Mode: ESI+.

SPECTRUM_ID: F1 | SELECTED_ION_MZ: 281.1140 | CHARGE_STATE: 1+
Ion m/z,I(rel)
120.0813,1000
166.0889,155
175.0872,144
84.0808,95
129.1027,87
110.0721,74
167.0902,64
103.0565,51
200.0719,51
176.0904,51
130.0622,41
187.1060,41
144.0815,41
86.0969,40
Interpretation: Formula C13H16N2O5, ion [M+H]+. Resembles Asp-Phe (NC(CC(=O)O)C(O)=NC(Cc1ccccc1)C(=O)O) but not peak for peak; possibly an isomer. Elutes at 162 s.
Assigned peaks: 144.0815 C10H10N+ (C3H7NO5 lost); 175.0872 C10H11N2O+ (C3H6O4 lost); 200.0719 C12H10NO2+ (CH7NO3 lost)

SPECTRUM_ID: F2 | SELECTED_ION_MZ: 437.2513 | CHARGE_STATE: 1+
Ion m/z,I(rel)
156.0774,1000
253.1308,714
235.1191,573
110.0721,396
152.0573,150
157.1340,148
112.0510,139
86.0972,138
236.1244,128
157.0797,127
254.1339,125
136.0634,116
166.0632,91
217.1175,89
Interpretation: C20H33N6O5+; most likely C20H32N6O5 as [M+H]+. No structure assigned. (p = 0.93). Elutes at 104 s.
Structure candidates for C20H32N6O5 [M+H]+, most likely first: 0.11 CCC(C)C(NC(=O)C(C)N)C(=O)N1CCCC1C(=O)NC(Cc1cnc[nH]1)C(=O)O (in silico); 0.07 CC(C)CC(NC(=O)C(C)N)C(=O)N1CCCC1C(=O)NC(Cc1cnc[nH]1)C(=O)O (in silico); 0.82 something else
Assigned peaks: 86.0972 C5H12N+; 110.0721 C5H8N3+; 112.0510 C4H6N3O+; 152.0573 C5H6N5O+; 156.0774 C6H10N3O2+; 157.1340 C8H17N2O+; 235.1191 C11H15N4O2+; 253.1308 C11H17N4O3+ (C9H16N2O2 lost)

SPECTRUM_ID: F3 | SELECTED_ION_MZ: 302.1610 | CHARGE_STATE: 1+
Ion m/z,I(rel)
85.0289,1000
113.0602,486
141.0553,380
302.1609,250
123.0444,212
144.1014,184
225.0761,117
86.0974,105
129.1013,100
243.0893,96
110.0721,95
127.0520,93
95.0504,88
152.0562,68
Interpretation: Fragments are those of a acylcarnitine. Mass fits CAR 7:2;O2, C14H23NO6, as [M+H]+. Elutes at 109 s.
Assigned peaks: 85.0289 C4H5O2+; 86.0974 C5H12N+; 95.0504 C6H7O+; 113.0602 C6H9O2+ (C8H15NO4 lost); 123.0444 C7H7O2+ (C7H17NO4 lost); 141.0553 C7H9O3+ (C7H15NO3 lost); 152.0562 C4H10NO5+ (C10H14O lost); 225.0761 C11H13O5+ (C3H11NO lost); 302.1609 C14H24NO6+ precursor

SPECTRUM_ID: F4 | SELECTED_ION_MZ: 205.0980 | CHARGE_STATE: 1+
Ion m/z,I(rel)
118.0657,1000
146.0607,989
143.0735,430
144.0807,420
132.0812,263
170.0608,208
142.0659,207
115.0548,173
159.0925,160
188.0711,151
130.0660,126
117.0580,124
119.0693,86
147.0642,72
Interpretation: C11H12N2O2, seen as [M+H]+. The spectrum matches Tryptophan, NC(Cc1c[nH]c2ccccc12)C(=O)O (MSI level 2). Elutes at 148 s.
Assigned peaks: 115.0548 C9H7+ (C2H6N2O2 lost); 117.0580 C8H7N+•; 118.0657 C8H8N+ (*c1c[nH]c2ccccc12); 130.0660 C9H8N+ indolylmethyl (quinolinium); 132.0812 C9H10N+ (*Cc1c[nH]c2ccccc12); 142.0659 C10H8N+ (CH5NO2 lost); 143.0735 C10H9N+•; 144.0807 C10H10N+ (CH3NO2 lost); 146.0607 C9H8NO+ (C2H5NO lost); 159.0925 C10H11N2+ tryptophan immonium; 170.0608 C11H8NO+ (H2O + NH3 lost); 188.0711 C11H10NO2+ (NH3 lost)

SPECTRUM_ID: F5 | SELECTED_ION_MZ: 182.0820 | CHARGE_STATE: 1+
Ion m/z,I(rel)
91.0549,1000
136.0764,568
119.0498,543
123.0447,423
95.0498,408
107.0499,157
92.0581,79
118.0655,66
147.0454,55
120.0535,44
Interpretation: Tyrosine, C9H11NO3, [M+H]+, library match (level 2). SMILES NC(Cc1ccc(O)cc1)C(=O)O. Elutes at 42 s.
Assigned peaks: 91.0549 C7H7+ benzyl/tropylium; 95.0498 C6H7O+ (*c1ccc(O)cc1); 107.0499 C7H7O+ hydroxybenzyl; 118.0655 C8H8N+ (CH2O2 + H2O lost); 119.0498 C8H7O+ (CH5NO2 lost); 123.0447 C7H7O2+ (C2H5NO lost); 136.0764 C8H10NO+ tyrosine immonium; 147.0454 C9H7O2+ (H2O + NH3 lost)

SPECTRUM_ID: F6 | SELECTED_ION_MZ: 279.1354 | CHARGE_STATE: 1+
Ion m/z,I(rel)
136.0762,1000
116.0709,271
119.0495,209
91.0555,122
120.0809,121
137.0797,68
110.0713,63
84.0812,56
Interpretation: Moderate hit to tyrosyl-proline, O=C(O)C1CCCN1C(=O)C(N)Cc1ccc(O)cc1; C14H18N2O4 as [M+H]+. The formula is firmer than the structure. Elutes at 116 s.
Assigned peaks: 84.0812 C5H10N+ (C9H9NO4 lost); 91.0555 C7H7+ (C7H12N2O4 lost); 116.0709 C5H10NO2+ (C9H9NO2 lost); 119.0495 C8H7O+ (C6H12N2O3 lost); 136.0762 C8H10NO+ (C6H9NO3 lost)

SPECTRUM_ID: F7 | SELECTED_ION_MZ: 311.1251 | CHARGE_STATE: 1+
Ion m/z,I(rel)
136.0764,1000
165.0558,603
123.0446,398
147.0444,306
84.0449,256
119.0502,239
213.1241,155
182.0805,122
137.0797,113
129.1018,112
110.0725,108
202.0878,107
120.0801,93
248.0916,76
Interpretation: Formula C14H18N2O6, ion [M+H]+. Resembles Glutamyltyrosine (NC(CCC(=O)NC(Cc1ccc(O)cc1)C(=O)O)C(=O)O) but not peak for peak; possibly an isomer. Elutes at 96 s.
Assigned peaks: 84.0449 C4H6NO+; 119.0502 C8H7O+ (C6H12N2O5 lost); 123.0446 C7H7O2+ (C7H12N2O4 lost); 136.0764 C8H10NO+ (C6H9NO5 lost); 147.0444 C9H7O2+ (C5H12N2O4 lost); 165.0558 C9H9O3+ (C5H10N2O3 lost); 202.0878 C12H12NO2+ (C2H7NO4 lost); 248.0916 C13H14NO4+ (CH5NO2 lost)

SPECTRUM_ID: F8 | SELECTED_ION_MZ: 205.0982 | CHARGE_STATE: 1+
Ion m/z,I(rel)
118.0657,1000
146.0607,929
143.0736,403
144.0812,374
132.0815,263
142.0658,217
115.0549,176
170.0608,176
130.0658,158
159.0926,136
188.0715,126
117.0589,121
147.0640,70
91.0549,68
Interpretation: Level 2: Tryptophan | C11H12N2O2 | [M+H]+ | c1(CC(N)C(=O)O)c[nH]c2ccccc12. Elutes at 150 s.
Assigned peaks: 91.0549 C7H7+ (C4H6N2O2 lost); 115.0549 C9H7+ (C2H6N2O2 lost); 117.0589 C8H7N+•; 118.0657 C8H8N+ (*c1c[nH]c2ccccc12); 130.0658 C9H8N+ indolylmethyl (quinolinium); 132.0815 C9H10N+ (*Cc1c[nH]c2ccccc12); 142.0658 C10H8N+ (CH5NO2 lost); 143.0736 C10H9N+•; 144.0812 C10H10N+ (CH3NO2 lost); 146.0607 C9H8NO+ (C2H5NO lost); 159.0926 C10H11N2+ tryptophan immonium; 170.0608 C11H8NO+ (H2O + NH3 lost); 188.0715 C11H10NO2+ (NH3 lost)

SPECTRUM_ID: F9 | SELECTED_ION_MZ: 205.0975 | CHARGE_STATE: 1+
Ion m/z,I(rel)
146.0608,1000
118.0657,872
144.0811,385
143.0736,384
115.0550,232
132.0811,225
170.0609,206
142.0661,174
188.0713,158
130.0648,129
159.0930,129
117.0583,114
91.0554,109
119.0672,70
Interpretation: Putatively Tryptophan (C11H12N2O2, [M+H]+): C(c1c[nH]c2ccccc12)C(N)C(=O)O. Elutes at 147 s.
Assigned peaks: 91.0554 C7H7+ (C4H6N2O2 lost); 115.0550 C9H7+ (C2H6N2O2 lost); 117.0583 C8H7N+•; 118.0657 C8H8N+ (*c1c[nH]c2ccccc12); 130.0648 C9H8N+ indolylmethyl (quinolinium); 132.0811 C9H10N+ (*Cc1c[nH]c2ccccc12); 142.0661 C10H8N+ (CH5NO2 lost); 143.0736 C10H9N+•; 144.0811 C10H10N+ (CH3NO2 lost); 146.0608 C9H8NO+ (C2H5NO lost); 159.0930 C10H11N2+ tryptophan immonium; 170.0609 C11H8NO+ (H2O + NH3 lost); 188.0713 C11H10NO2+ (NH3 lost)

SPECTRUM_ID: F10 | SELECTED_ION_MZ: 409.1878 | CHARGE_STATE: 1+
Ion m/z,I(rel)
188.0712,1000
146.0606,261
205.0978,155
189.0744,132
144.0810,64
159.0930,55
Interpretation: Ion formula C22H25N4O4+; adduct and structure open. (p = 0.99). Elutes at 153 s.
Structure candidates for C11H12N2O2 [2M+H]+, most likely first: 0.30 Tryptophan, NC(Cc1c[nH]c2ccccc12)C(=O)O; 0.70 something else
Assigned peaks: 144.0810 C10H10N+; 146.0606 C9H8NO+; 159.0930 C10H11N2+; 188.0712 C11H10NO2+; 205.0978 C11H13N2O2+

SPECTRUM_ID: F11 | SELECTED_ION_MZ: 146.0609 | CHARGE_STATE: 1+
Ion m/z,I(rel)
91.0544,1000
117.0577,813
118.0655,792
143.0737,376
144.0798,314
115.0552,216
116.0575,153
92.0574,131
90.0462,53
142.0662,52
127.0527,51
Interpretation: Ion formula C9H8NO+; adduct and structure open. (p = 1.00) Possibly an in-source product of F10. Elutes at 156 s.
Assigned peaks: 91.0544 C7H7+ (C2HNO lost); 117.0577 C8H7N+•; 118.0655 C8H8N+ (CO lost)

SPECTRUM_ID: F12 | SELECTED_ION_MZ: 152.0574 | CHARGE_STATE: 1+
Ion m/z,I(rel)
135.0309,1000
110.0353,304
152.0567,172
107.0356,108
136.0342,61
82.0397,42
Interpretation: Neutral formula C5H5N5O ([M+H]+); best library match guanine, SMILES [nH]1c(N)nc(=O)c2[nH]cnc12. Could also be Isoguanine (Nc1nc(=O)[nH]c2nc[nH]c12). Elutes at 58 s.
Assigned peaks: 110.0353 C4H4N3O+ (CH2N2 lost); 135.0309 C5H3N4O+ (NH3 lost); 152.0567 C5H6N5O+ precursor

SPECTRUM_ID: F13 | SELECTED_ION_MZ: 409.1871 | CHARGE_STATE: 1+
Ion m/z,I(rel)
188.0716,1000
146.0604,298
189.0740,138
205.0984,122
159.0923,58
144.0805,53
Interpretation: Ion formula C22H25N4O4+; adduct and structure open. (p = 0.99). Elutes at 158 s.
Structure candidates for C11H12N2O2 [2M+H]+, most likely first: 0.30 Tryptophan, NC(Cc1c[nH]c2ccccc12)C(=O)O; 0.70 something else
Assigned peaks: 144.0805 C10H10N+; 146.0604 C9H8NO+; 159.0923 C10H11N2+; 188.0716 C11H10NO2+; 205.0984 C11H13N2O2+

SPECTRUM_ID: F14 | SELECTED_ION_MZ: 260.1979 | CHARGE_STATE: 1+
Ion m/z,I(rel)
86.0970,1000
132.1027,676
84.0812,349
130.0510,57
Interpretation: C12H26N3O3+; most likely C12H25N3O3 as [M+H]+. No structure assigned. Class: Carboxylic acids and derivatives. (p = 0.98). Elutes at 56 s.
Assigned peaks: 84.0812 C5H10N+ (C7H16N2O3 lost); 86.0970 C5H12N+ (C7H14N2O3 lost); 130.0510 C5H8NO3+ (C7H18N2 lost); 132.1027 C6H14NO2+ (C6H12N2O lost)

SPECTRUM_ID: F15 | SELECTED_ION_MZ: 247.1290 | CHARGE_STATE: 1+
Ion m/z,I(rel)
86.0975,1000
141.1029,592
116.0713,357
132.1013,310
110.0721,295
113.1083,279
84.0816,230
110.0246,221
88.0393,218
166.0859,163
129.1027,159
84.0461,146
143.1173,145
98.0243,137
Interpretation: Tentative: aspartylleucine (C10H18N2O5, [M+H]+), CC(C)CC(NC(=O)C(N)CC(=O)O)C(=O)O, or a close isomer. Elutes at 109 s.
Assigned peaks: 84.0816 C5H10N+ (C5H9NO5 lost); 86.0975 C5H12N+ (C5H7NO5 lost); 88.0393 C3H6NO2+ (C7H13NO3 lost); 98.0243 C4H4NO2+ (C6H15NO3 lost); 110.0246 C5H4NO2+ (C5H15NO3 lost); 113.1083 C6H13N2+ (C4H6O5 lost); 116.0713 C5H10NO2+ (C5H9NO3 lost); 141.1029 C7H13N2O+ (C3H6O4 lost); 166.0859 C9H12NO2+ (CH7NO3 lost)

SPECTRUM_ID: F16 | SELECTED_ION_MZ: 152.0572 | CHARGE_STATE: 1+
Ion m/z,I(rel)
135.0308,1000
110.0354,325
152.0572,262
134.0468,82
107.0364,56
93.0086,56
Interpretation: [M+H]+, C5H5N5O, Nc1nc(=O)c2[nH]cnc2[nH]1, guanine [level 2] Ambiguous: Isoguanine (Nc1nc(=O)[nH]c2nc[nH]c12) fits too. Elutes at 57 s.
Assigned peaks: 110.0354 C4H4N3O+ (CH2N2 lost); 134.0468 C5H4N5+ (H2O lost); 135.0308 C5H3N4O+ (NH3 lost); 152.0572 C5H6N5O+ precursor

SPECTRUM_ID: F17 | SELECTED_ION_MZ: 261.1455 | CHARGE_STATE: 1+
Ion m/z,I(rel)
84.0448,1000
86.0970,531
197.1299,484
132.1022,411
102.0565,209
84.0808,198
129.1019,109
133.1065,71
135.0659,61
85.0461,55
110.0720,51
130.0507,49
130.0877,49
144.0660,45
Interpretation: C11H21N2O5+; most likely C11H20N2O5 as [M+H]+. No structure assigned. Class: Carboxylic acids and derivatives. (p = 0.97). Elutes at 106 s.
Structure candidates for C11H20N2O5 [M+H]+, most likely first: 0.50 Glu-Leu, CC(C)CC(NC(=O)C(N)CCC(=O)O)C(=O)O; 0.04 glutamylisoleucine, CCC(C)C(NC(=O)C(N)CCC(=O)O)C(=O)O; 0.46 something else
Assigned peaks: 84.0448 C4H6NO+ (C7H15NO4 lost); 84.0808 C5H10N+ (C6H11NO5 lost); 86.0970 C5H12N+ (C6H9NO5 lost); 102.0565 C4H8NO2+ (C7H13NO3 lost); 130.0507 C5H8NO3+ (C6H13NO2 lost); 130.0877 C6H12NO2+ (C5H9NO3 lost); 132.1022 C6H14NO2+ (C5H7NO3 lost); 135.0659 C5H11O4+ (C6H10N2O lost); 144.0660 C6H10NO3+ (C5H11NO2 lost); 197.1299 C10H17N2O2+ (CH2O2 + H2O lost)

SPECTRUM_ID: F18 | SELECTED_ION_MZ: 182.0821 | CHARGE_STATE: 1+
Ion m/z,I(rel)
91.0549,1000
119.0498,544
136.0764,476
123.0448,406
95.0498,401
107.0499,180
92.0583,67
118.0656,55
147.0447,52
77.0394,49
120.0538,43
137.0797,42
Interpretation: Tyrosine, C9H11NO3, [M+H]+, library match (level 2). SMILES NC(Cc1ccc(O)cc1)C(=O)O. Elutes at 55 s.
Assigned peaks: 77.0394 C6H5+ phenyl; 91.0549 C7H7+ benzyl/tropylium; 95.0498 C6H7O+ (*c1ccc(O)cc1); 107.0499 C7H7O+ hydroxybenzyl; 118.0656 C8H8N+ (CH2O2 + H2O lost); 119.0498 C8H7O+ (CH5NO2 lost); 123.0448 C7H7O2+ (C2H5NO lost); 136.0764 C8H10NO+ tyrosine immonium; 147.0447 C9H7O2+ (H2O + NH3 lost)

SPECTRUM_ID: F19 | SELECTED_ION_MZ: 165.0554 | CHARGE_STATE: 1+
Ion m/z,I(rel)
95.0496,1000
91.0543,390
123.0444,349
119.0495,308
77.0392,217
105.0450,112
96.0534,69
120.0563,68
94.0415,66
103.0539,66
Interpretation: Ion formula C9H9O3+; adduct and structure open. (p = 1.00). Elutes at 55 s.
Assigned peaks: 77.0392 C6H5+ (C3H4O3 lost); 91.0543 C7H7+ (C2H2O3 lost); 95.0496 C6H7O+ (C3H2O2 lost); 103.0539 C8H7+ (CH2O3 lost); 119.0495 C8H7O+ (CH2O2 lost); 123.0444 C7H7O2+ (C2H2O lost)

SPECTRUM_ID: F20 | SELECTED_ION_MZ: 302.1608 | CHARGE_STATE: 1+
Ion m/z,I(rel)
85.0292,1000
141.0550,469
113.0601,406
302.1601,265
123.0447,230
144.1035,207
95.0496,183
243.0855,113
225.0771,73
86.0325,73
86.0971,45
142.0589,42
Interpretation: Level 3: CAR 7:2;O2 | C14H23NO6 | [M+H]+. Only the carbons, unsaturation and extra oxygens of the chain are known. Elutes at 118 s.
Assigned peaks: 85.0292 C4H5O2+; 86.0971 C5H12N+; 95.0496 C6H7O+; 113.0601 C6H9O2+ (C8H15NO4 lost); 123.0447 C7H7O2+ (C7H17NO4 lost); 141.0550 C7H9O3+ (C7H15NO3 lost); 144.1035 C7H14NO2+ (C7H10O4 lost); 225.0771 C11H13O5+ (C3H11NO lost); 302.1601 C14H24NO6+ precursor

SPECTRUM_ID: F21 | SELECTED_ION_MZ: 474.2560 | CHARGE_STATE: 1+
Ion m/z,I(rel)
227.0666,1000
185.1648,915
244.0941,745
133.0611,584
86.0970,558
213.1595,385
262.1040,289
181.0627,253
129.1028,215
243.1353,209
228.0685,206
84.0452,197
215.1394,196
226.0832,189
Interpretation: C20H36N5O8+; most likely C20H35N5O8 as [M+H]+. No structure assigned. (p = 0.97). Elutes at 74 s.
Assigned peaks: 84.0452 C4H6NO+; 86.0970 C5H12N+; 133.0611 C4H9N2O3+; 181.0627 C8H9N2O3+; 185.1648 C10H21N2O+; 215.1394 C10H19N2O3+; 226.0832 C9H12N3O4+; 227.0666 C9H11N2O5+; 243.1353 C11H19N2O4+; 244.0941 C9H14N3O5+; 262.1040 C9H16N3O6+

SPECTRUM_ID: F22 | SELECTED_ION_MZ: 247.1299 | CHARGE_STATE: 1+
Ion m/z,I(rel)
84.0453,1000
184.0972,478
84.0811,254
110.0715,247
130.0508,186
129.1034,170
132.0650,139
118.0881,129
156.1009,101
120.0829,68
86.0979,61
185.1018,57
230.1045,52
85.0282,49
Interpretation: C10H19N2O5+; most likely C10H18N2O5 as [M+H]+. No structure assigned. (p = 0.97). Elutes at 76 s.
Structure candidates for C10H18N2O5 [M+H]+, most likely first: 0.45 gamma-glutamylvaline, CC(C)C(NC(=O)CCC(N)C(=O)O)C(=O)O; 0.05 2-amino-5-[[(1S)-1-carboxybutyl]amino]-5-oxopentanoic acid, CCCC(NC(=O)CCC(N)C(=O)O)C(=O)O; 0.50 something else
Assigned peaks: 84.0453 C4H6NO+ (C6H13NO4 lost); 84.0811 C5H10N+ (C5H9NO5 lost); 85.0282 C4H5O2+ (C6H14N2O3 lost); 86.0979 C5H12N+ (C5H7NO5 lost); 130.0508 C5H8NO3+ (C5H11NO2 lost); 184.0972 C9H14NO3+ (CH5NO2 lost); 230.1045 C10H16NO5+ (NH3 lost)

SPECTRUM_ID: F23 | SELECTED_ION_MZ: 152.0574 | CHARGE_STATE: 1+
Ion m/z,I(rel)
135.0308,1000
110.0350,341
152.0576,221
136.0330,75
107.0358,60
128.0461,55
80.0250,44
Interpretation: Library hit: guanine; C5H5N5O; [M+H]+; Nc1nc(=O)c2[nH]cnc2[nH]1. The spectrum does not separate it from Isoguanine (Nc1nc(=O)[nH]c2nc[nH]c12). Elutes at 61 s.
Assigned peaks: 110.0350 C4H4N3O+ (CH2N2 lost); 135.0308 C5H3N4O+ (NH3 lost); 152.0576 C5H6N5O+ precursor

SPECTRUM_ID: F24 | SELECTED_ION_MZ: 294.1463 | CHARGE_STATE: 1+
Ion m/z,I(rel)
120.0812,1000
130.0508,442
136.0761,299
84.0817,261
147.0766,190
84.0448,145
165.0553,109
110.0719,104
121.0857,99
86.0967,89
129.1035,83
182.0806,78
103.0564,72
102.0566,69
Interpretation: Level 3: C14H19N3O4 | [M+H]+ | Phe-Gln or isomer | C(=O)(O)C(CCC(N)=O)NC(=O)C(N)Cc1ccccc1. Elutes at 75 s.
Assigned peaks: 84.0448 C4H6NO+; 130.0508 C5H8NO3+ (C9H12N2O lost); 136.0761 C8H10NO+ (C6H10N2O3 lost); 147.0766 C5H11N2O3+ (C9H9NO lost)

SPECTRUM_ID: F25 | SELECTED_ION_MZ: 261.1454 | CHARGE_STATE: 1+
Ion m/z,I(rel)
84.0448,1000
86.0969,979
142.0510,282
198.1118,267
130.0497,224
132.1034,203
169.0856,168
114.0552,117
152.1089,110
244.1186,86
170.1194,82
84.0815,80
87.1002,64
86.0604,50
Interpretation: [M+H]+ of C11H20N2O5. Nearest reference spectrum gamma-Glutamylleucine, CC(C)CC(NC(=O)CCC(N)C(=O)O)C(=O)O; the fit is partial, so an isomer is as likely. Elutes at 169 s.
Assigned peaks: 84.0448 C4H6NO+ (C7H15NO4 lost); 86.0969 C5H12N+ (C6H9NO5 lost); 114.0552 C5H8NO2+ (C6H13NO3 lost); 130.0497 C5H8NO3+ (C6H13NO2 lost); 132.1034 C6H14NO2+ (C5H7NO3 lost); 142.0510 C6H8NO3+ (C5H13NO2 lost); 170.1194 C9H16NO2+ (C2H5NO3 lost)

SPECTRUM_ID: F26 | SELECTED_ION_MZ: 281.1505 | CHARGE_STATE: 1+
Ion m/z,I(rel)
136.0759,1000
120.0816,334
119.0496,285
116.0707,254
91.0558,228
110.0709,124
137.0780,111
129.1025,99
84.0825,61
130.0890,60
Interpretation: Level 3: C14H20N2O4 | [M+H]+ | Tyrosyl-Valine or isomer | CC(C)C(NC(=O)C(N)Cc1ccc(O)cc1)C(=O)O. Elutes at 115 s.
Assigned peaks: 116.0707 C5H10NO2+ (C9H11NO2 lost); 119.0496 C8H7O+ (C6H14N2O3 lost); 136.0759 C8H10NO+ (C6H11NO3 lost)

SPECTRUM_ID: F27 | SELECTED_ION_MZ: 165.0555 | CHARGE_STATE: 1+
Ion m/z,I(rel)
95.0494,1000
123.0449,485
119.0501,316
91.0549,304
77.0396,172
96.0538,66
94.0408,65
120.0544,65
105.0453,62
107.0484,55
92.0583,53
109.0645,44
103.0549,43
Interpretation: Ion formula C9H9O3+; adduct and structure open. (p = 1.00). Elutes at 42 s.
Assigned peaks: 77.0396 C6H5+ (C3H4O3 lost); 91.0549 C7H7+ (C2H2O3 lost); 95.0494 C6H7O+ (C3H2O2 lost); 103.0549 C8H7+ (CH2O3 lost); 109.0645 C7H9O+ (C2O2 lost); 119.0501 C8H7O+ (CH2O2 lost); 123.0449 C7H7O2+ (C2H2O lost)

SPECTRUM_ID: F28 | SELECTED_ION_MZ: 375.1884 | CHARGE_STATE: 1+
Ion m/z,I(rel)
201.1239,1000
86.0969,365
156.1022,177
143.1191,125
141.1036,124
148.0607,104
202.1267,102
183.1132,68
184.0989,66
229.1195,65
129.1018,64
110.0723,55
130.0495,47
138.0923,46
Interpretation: C15H27N4O7+; most likely C15H26N4O7 as [M+H]+. No structure assigned. (p = 0.95). Elutes at 102 s.
Assigned peaks: 86.0969 C5H12N+; 110.0723 C5H8N3+; 138.0923 C8H12NO+; 141.1036 C7H13N2O+; 143.1191 C7H15N2O+; 148.0607 C5H10NO4+; 156.1022 C8H14NO2+; 183.1132 C9H15N2O2+ (C6H12N2O5 lost); 184.0989 C9H14NO3+ (C6H13N3O4 lost); 201.1239 C9H17N2O3+ (C6H10N2O4 lost); 229.1195 C10H17N2O4+ (C5H10N2O3 lost)

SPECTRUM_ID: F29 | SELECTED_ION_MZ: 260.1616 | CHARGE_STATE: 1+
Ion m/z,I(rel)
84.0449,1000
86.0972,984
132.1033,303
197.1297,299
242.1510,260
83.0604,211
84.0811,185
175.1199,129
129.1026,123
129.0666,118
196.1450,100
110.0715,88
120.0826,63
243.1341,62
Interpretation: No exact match. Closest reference: gamma-Glutamylleucine, CC(C)CC(NC(=O)CCC(N)C(=O)O)C(=O)O ([M+H]+ 261.1445), shifted by -0.9840 (+HN -O). That gives C11H21N3O4 ([M+H]+). The formula is firmer than the structure. Elutes at 95 s.
Assigned peaks: 83.0604 C4H7N2+ (C7H15NO4 lost); 84.0449 C4H6NO+ (C7H16N2O3 lost); 86.0972 C5H12N+ (C6H10N2O4 lost); 129.0666 C5H9N2O2+ (C6H13NO2 lost); 132.1033 C6H14NO2+ (C5H8N2O2 lost); 197.1297 C10H17N2O2+ (CH5NO2 lost); 242.1510 C11H20N3O3+ (H2O lost); 243.1341 C11H19N2O4+ (NH3 lost)

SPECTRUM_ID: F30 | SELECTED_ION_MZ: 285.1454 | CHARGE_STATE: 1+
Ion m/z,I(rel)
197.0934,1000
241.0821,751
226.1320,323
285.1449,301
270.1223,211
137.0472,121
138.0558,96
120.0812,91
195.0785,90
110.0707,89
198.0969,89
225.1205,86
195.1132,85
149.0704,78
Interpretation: Formula C13H20N2O5, ion [M+H]+. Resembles Palythene (C1C(=NCC(=O)O)C(OC)=C(NC=CC)CC1(O)CO) but not peak for peak; possibly an isomer. The isomer CCC=NC1=C(OC)C(=NCC(=O)O)CC(O)(CO)C1 fits about as well. Elutes at 84 s.
Assigned peaks: 138.0558 C7H8NO2+ (C6H13NO3 lost); 195.1132 C10H15N2O2+ (C3H6O3 lost); 197.0934 C9H13N2O3+ (C4H8O2 lost); 226.1320 C11H18N2O3+•; 241.0821 C10H13N2O5+ (C3H8 lost); 270.1223 C12H18N2O5+•; 285.1449 C13H21N2O5+ precursor

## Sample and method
Species: Kyphosus
Acquired on: maXis
Sample: material: gut digesta; method: polar C18, ESI positive, DDA, maXis HD; gut section: pyloric caeca; extract: 50% MeOH/H2O
Study: Fishgut Samples from Kona June 2019
Tags: fish, gut, GI tract, pyloric caecum, stomach
Repository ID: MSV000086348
